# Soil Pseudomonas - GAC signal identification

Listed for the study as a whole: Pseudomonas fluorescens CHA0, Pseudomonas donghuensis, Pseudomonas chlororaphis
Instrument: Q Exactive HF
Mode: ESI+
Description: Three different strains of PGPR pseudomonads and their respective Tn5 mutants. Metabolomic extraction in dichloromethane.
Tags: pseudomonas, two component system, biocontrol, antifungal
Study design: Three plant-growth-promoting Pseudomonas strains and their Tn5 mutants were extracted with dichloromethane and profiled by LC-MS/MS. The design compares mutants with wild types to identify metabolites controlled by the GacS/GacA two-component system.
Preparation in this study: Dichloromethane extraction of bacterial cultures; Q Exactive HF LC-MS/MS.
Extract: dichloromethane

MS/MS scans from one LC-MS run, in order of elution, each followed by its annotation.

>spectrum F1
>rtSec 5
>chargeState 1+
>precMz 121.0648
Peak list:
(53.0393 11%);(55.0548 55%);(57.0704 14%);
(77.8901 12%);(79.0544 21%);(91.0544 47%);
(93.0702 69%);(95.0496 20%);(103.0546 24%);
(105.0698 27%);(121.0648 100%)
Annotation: Composition C8H9O+; not identified further. Likely class: Benzene and substituted derivatives.
Peaks: 121.0648 C8H9O+ (precursor); 103.0546 C8H7+ (loss of H2O); 95.0496 C6H7O+ (loss of C2H2); 93.0702 C7H9+ (loss of CO); 91.0544 C7H7+ (loss of CH2O); 79.0544 C6H7+ (loss of C2H2O); 55.0548 C4H7+ (loss of C4H2O); 53.0393 C4H5+ (loss of C4H4O)

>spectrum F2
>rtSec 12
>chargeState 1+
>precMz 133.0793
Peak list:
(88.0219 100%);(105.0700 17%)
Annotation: Likely formula C5H12N2S ([M+H]+, ion C5H13N2S+).
Structure candidates for C5H12N2S [M+H]+, most likely first: Tetramethylthiourea, CN(C)C(=S)N(C)C: 37%; N,N'-Diethylthiourea, CCNC(=S)NCC: 20%; 3-ethyl-1,1-dimethylthiourea, CCNC(=S)N(C)C: 6%; something else: 37%
Peaks: 88.0219 C3H6NS+ (loss of C2H7N)

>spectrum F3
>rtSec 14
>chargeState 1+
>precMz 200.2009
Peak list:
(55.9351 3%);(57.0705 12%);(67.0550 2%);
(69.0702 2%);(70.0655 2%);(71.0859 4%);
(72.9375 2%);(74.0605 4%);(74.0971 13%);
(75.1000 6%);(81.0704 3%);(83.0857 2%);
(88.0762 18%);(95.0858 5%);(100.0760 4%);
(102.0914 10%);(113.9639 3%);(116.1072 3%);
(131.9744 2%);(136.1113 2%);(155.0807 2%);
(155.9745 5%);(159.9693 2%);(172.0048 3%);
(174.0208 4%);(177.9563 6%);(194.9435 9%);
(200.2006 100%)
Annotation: Likely formula C12H25NO ([M+H]+, ion C12H26NO+).
Structure candidates for C12H25NO [M+H]+, most likely first: Dodecanamide, CCCCCCCCCCCC(N)=O: 47%; something else: 53%
Peaks: 200.2006 C12H26NO+ (precursor); 116.1072 C6H14NO+ (loss of C6H12); 102.0914 C5H12NO+ (loss of C7H14); 100.0760 C5H10NO+ (loss of C7H16); 95.0858 C7H11+ (loss of C5H15NO); 88.0762 C4H10NO+ (loss of C8H16); 83.0857 C6H11+ (loss of C6H15NO); 81.0704 C6H9+ (loss of C6H17NO); 74.0971 C4H12N+ (loss of C8H14O); 74.0605 C3H8NO+ (loss of C9H18); 71.0859 C5H11+ (loss of C7H15NO); 70.0655 C4H8N+ (loss of C8H18O); 69.0702 C5H9+ (loss of C7H17NO); 67.0550 C5H7+ (loss of C7H19NO); 57.0705 C4H9+ (loss of C8H17NO)

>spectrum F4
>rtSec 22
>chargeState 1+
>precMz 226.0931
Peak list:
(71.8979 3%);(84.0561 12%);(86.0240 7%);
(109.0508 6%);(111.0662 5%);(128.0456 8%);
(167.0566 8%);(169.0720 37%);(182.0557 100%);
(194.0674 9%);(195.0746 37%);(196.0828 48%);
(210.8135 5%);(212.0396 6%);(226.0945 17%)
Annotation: Likely formula C8H11N5O3 ([M+H]+, ion C8H12N5O3+).
Peaks: 226.0945 C8H12N5O3+ (precursor); 196.0828 C7H10N5O2+ (loss of CH2O); 195.0746 C7H9N5O2+•; 194.0674 C7H8N5O2+ (loss of CH4O); 182.0557 C7H8N3O3+ (loss of CH4N2); 169.0720 C6H9N4O2+ (loss of C2H3NO); 167.0566 C6H7N4O2+ (loss of C2H5NO); 128.0456 C4H6N3O2+ (loss of C4H6N2O); 111.0662 C4H7N4+ (loss of C4H5NO3); 109.0508 C4H5N4+ (loss of C4H7NO3); 86.0240 C3H4NO2+ (loss of C5H8N4O); 84.0561 C3H6N3+ (loss of C5H6N2O3)

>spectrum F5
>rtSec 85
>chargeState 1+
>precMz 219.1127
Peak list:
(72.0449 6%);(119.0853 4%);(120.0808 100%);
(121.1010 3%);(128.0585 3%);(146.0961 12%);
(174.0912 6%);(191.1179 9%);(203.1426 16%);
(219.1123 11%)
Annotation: Composition C12H15N2O2+; not identified further. Likely class: Carboxylic acids and derivatives.
Structure candidates for C12H14N2O2 [M+H]+, most likely first: Cyclo(L-Phe-Ala), CC1NC(=O)C(Cc2ccccc2)NC1=O: 46%; something else: 54%
Peaks: 219.1123 C12H15N2O2+ (precursor); 191.1179 C11H15N2O+ (loss of CO); 174.0912 C11H12NO+ (loss of CH3NO); 146.0961 C10H12N+ (loss of C2H3NO2); 120.0808 C8H10N+ (loss of C4H5NO2); 72.0449 C3H6NO+ (loss of C9H9NO)

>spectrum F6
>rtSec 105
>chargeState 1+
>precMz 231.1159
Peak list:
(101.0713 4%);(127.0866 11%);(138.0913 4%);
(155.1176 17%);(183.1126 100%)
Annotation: Composition C10H19N2O2S+; not identified further. Likely class: Carboximidic acids and derivatives.
Peaks: 183.1126 C9H15N2O2+ (loss of CH4S); 155.1176 C8H15N2O+ (loss of C2H4OS); 138.0913 C8H12NO+ (loss of C2H7NOS); 127.0866 C6H11N2O+ (loss of C4H8OS)

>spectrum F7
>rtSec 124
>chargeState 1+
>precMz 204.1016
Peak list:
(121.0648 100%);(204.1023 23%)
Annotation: Composition C12H14NO2+; not identified further.
Peaks: 204.1023 C12H14NO2+ (precursor); 121.0648 C8H9O+ (loss of C4H5NO)

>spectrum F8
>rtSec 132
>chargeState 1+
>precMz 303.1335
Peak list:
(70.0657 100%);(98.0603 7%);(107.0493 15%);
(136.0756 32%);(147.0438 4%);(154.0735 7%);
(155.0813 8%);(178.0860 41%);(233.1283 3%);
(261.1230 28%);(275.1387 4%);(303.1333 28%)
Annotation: Likely formula C16H18N2O4 ([M+H]+, ion C16H19N2O4+). Likely class: Carboxylic acids and derivatives.
Structure candidates for C16H18N2O4 [M+H]+, most likely first: CC(=O)Oc1ccc(CC2NC(=O)C3CCCN3C2=O)cc1 (in silico): 22%; something else: 78%
Peaks: 303.1333 C16H19N2O4+ (precursor); 261.1230 C14H17N2O3+ (loss of C2H2O); 178.0860 C10H12NO2+ (loss of C6H7NO2); 155.0813 C7H11N2O2+ (loss of C9H8O2); 136.0756 C8H10NO+ (loss of C8H9NO3); 107.0493 C7H7O+ (loss of C9H12N2O3); 98.0603 C5H8NO+; 70.0657 C4H8N+

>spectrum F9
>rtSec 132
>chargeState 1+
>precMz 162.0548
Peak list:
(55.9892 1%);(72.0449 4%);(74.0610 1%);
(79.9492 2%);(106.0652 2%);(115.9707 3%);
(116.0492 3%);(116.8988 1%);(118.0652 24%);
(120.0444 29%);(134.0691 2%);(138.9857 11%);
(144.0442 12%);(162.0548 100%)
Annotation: Composition C9H8NO2+; not identified further.
Peaks: 162.0548 C9H8NO2+ (precursor); 144.0442 C9H6NO+ (loss of H2O); 120.0444 C7H6NO+ (loss of C2H2O); 118.0652 C8H8N+ (loss of CO2); 116.0492 C8H6N+ (loss of CH2O2); 106.0652 C7H8N+ (loss of C2O2)

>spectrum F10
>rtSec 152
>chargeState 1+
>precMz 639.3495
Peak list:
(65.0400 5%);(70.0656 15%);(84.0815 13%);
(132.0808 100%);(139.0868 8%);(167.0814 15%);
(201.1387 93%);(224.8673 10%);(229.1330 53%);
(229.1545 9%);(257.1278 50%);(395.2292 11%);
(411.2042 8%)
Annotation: Likely formula C33H46N6O7 ([M+H]+, ion C33H47N6O7+).
Peaks: 395.2292 C19H31N4O5+; 257.1278 C15H17N2O2+; 229.1545 C11H21N2O3+; 229.1330 C14H17N2O+; 201.1387 C13H17N2+; 167.0814 C8H11N2O2+; 139.0868 C7H11N2O+; 132.0808 C9H10N+; 84.0815 C5H10N+; 70.0656 C4H8N+

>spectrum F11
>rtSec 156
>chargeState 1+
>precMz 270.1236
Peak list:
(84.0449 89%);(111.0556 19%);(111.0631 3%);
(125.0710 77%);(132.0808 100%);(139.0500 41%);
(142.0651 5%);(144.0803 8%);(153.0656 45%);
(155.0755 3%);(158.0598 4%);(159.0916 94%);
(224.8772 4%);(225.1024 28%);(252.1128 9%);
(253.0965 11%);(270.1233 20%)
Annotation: Composition C15H16N3O2+; not identified further.
Peaks: 270.1233 C15H16N3O2+ (precursor); 253.0965 C15H13N2O2+ (loss of NH3); 252.1128 C15H14N3O+ (loss of H2O); 225.1024 C14H13N2O+ (loss of CH3NO); 159.0916 C10H11N2+ (loss of C5H5NO2); 158.0598 C10H8NO+ (loss of C5H8N2O); 153.0656 C7H9N2O2+ (loss of C8H7N); 144.0803 C10H10N+ (loss of C5H6N2O2); 142.0651 C10H8N+ (loss of C5H8N2O2); 139.0500 C6H7N2O2+ (loss of C9H9N); 132.0808 C9H10N+ (loss of C6H6N2O2); 125.0710 C6H9N2O+ (loss of C9H7NO); 111.0556 C5H7N2O+ (loss of C10H9NO); 84.0449 C4H6NO+ (loss of C11H10N2O)

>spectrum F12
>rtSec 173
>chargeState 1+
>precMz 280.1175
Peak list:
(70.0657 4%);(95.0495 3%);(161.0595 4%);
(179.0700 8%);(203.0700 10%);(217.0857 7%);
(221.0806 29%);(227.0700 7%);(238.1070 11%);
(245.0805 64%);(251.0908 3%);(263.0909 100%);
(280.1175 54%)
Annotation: Composition C14H18NO5+; not identified further.
Peaks: 280.1175 C14H18NO5+ (precursor); 263.0909 C14H15O5+ (loss of NH3); 245.0805 C14H13O4+ (loss of H2O + NH3); 238.1070 C12H16NO4+ (loss of C2H2O); 227.0700 C14H11O3+ (loss of 2 H2O + NH3); 221.0806 C12H13O4+ (loss of C2H5NO); 217.0857 C13H13O3+ (loss of CH5NO2); 203.0700 C12H11O3+ (loss of C2H7NO2); 179.0700 C10H11O3+ (loss of C4H7NO2); 161.0595 C10H9O2+ (loss of C4H9NO3); 70.0657 C4H8N+

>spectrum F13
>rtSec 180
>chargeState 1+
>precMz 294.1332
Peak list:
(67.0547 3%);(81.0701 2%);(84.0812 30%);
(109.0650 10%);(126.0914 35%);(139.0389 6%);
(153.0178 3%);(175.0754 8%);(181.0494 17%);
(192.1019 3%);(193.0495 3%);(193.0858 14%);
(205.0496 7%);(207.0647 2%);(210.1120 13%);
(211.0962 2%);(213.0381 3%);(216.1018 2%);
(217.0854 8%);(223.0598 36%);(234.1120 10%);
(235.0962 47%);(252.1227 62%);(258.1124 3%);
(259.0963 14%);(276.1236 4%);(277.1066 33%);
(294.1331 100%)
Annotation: Composition C15H20NO5+; not identified further.
Peaks: 294.1331 C15H20NO5+ (precursor); 277.1066 C15H17O5+ (loss of NH3); 276.1236 C15H18NO4+ (loss of H2O); 259.0963 C15H15O4+ (loss of H2O + NH3); 258.1124 C15H16NO3+ (loss of 2 H2O); 252.1227 C13H18NO4+ (loss of C2H2O); 235.0962 C13H15O4+ (loss of C2H5NO); 234.1120 C13H16NO3+ (loss of C2H4O2); 223.0598 C11H11O5+ (loss of C4H9N); 217.0854 C13H13O3+ (loss of C2H7NO2); 210.1120 C11H16NO3+ (loss of C4H4O2); 205.0496 C11H9O4+ (loss of C4H11NO); 193.0858 C11H13O3+ (loss of C4H7NO2); 193.0495 C10H9O4+ (loss of C5H11NO); 192.1019 C11H14NO2+ (loss of C4H6O3); 181.0494 C9H9O4+ (loss of C6H11NO); 175.0754 C11H11O2+ (loss of C4H9NO3); 153.0178 C7H5O4+ (loss of C8H15NO); 139.0389 C7H7O3+ (loss of C8H13NO2); 126.0914 C7H12NO+ (loss of C8H8O4); 109.0650 C7H9O+ (loss of C8H11NO4); 84.0812 C5H10N+; 67.0547 C5H7+

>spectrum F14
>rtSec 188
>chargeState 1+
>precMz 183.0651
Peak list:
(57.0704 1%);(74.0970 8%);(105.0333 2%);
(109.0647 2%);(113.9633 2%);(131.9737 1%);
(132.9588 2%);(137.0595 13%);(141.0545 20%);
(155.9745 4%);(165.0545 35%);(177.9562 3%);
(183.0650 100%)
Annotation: Likely formula C9H10O4 ([M+H]+, ion C9H11O4+). Likely class: Organooxygen compounds.
Structure candidates for C9H10O4 [M+H]+, most likely first: 4-O-Methylphloracetophenone, COc1cc(O)c(C(C)=O)c(O)c1: 37%; 3-acetyl-4-hydroxy-5,6-dimethylpyran-2-one, CC(=O)c1c(O)c(C)c(C)oc1=O: 11%; 1-(2,3-dihydroxy-5-methoxyphenyl)ethanone, COc1cc(O)c(O)c(C(C)=O)c1: 7%; something else: 45%
Peaks: 183.0650 C9H11O4+ (precursor); 165.0545 C9H9O3+ (loss of H2O); 141.0545 C7H9O3+ (loss of C2H2O); 137.0595 C8H9O2+ (loss of CH2O2); 109.0647 C7H9O+ (loss of C2H2O3); 105.0333 C7H5O+ (loss of C2H6O3)

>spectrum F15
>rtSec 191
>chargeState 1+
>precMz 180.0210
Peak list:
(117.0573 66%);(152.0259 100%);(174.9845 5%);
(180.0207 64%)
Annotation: Likely formula C9H6ClNO ([M+H]+, ion C9H7ClNO+).
Peaks: 180.0207 C9H7ClNO+ (precursor); 152.0259 C8H7ClN+ (loss of CO); 117.0573 C8H7N+•

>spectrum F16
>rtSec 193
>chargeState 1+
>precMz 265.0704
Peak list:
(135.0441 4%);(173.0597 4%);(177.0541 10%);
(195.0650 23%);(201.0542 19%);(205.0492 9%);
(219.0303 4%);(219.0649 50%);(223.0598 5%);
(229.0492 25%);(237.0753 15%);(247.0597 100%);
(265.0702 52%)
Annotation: Composition C13H13O6+; not identified further.
Peaks: 265.0702 C13H13O6+ (precursor); 247.0597 C13H11O5+ (loss of H2O); 237.0753 C12H13O5+ (loss of CO); 229.0492 C13H9O4+ (loss of 2 H2O); 223.0598 C11H11O5+ (loss of C2H2O); 219.0649 C12H11O4+ (loss of CH2O2); 205.0492 C11H9O4+ (loss of C2H4O2); 201.0542 C12H9O3+ (loss of CH2O2 + H2O); 195.0650 C10H11O4+ (loss of C3H2O2); 177.0541 C10H9O3+ (loss of C3H4O3); 173.0597 C11H9O2+ (loss of C2H4O4); 135.0441 C8H7O2+ (loss of C5H6O4)

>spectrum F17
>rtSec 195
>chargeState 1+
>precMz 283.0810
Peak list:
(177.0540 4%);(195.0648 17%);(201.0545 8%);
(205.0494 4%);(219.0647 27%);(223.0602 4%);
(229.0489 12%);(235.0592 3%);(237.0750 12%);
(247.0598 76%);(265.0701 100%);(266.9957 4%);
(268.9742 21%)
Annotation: Likely formula C13H14O7 ([M+H]+, ion C13H15O7+).
Peaks: 265.0701 C13H13O6+ (loss of H2O); 247.0598 C13H11O5+ (loss of 2 H2O); 237.0750 C12H13O5+ (loss of CH2O2); 229.0489 C13H9O4+ (loss of 3 H2O); 219.0647 C12H11O4+ (loss of CH2O2 + H2O); 201.0545 C12H9O3+ (loss of CH6O4); 195.0648 C10H11O4+ (loss of C3H4O3); 177.0540 C10H9O3+ (loss of C3H6O4)

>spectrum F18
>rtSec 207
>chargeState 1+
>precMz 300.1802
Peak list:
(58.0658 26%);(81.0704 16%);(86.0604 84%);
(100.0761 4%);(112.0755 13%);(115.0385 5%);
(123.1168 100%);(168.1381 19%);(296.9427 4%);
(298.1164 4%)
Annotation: Composition C15H26NO5+; not identified further.
Peaks: 168.1381 C10H18NO+ (loss of C5H8O4); 123.1168 C9H15+ (loss of C6H11NO5); 115.0385 C5H7O3+ (loss of C10H19NO2); 112.0755 C6H10NO+ (loss of C9H16O4); 86.0604 C4H8NO+; 81.0704 C6H9+; 58.0658 C3H8N+

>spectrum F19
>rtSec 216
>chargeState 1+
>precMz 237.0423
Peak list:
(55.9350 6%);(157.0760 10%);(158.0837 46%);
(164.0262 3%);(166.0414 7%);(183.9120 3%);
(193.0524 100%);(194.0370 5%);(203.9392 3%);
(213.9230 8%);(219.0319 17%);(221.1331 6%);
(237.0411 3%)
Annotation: Composition C11H10ClN2O2+; not identified further.
Peaks: 237.0411 C11H10ClN2O2+ (precursor); 219.0319 C11H8ClN2O+ (loss of H2O); 194.0370 C10H9ClNO+ (loss of HNCO); 193.0524 C10H10ClN2+ (loss of CO2); 166.0414 C9H9ClN+ (loss of C2HNO2); 158.0837 C10H10N2+•; 157.0760 C10H9N2+ (loss of CHClO2)

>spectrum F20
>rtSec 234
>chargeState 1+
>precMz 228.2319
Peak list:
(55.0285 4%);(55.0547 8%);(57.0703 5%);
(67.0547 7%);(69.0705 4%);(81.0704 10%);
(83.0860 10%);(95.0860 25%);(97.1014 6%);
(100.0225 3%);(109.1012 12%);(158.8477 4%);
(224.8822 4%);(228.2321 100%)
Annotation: Composition C14H30NO+; not identified further.
Peaks: 228.2321 C14H30NO+ (precursor); 109.1012 C8H13+ (loss of C6H17NO); 97.1014 C7H13+ (loss of C7H17NO); 95.0860 C7H11+ (loss of C7H19NO); 83.0860 C6H11+ (loss of C8H19NO); 81.0704 C6H9+ (loss of C8H21NO); 69.0705 C5H9+ (loss of C9H21NO); 67.0547 C5H7+ (loss of C9H23NO); 57.0703 C4H9+ (loss of C10H21NO); 55.0547 C4H7+ (loss of C10H23NO)
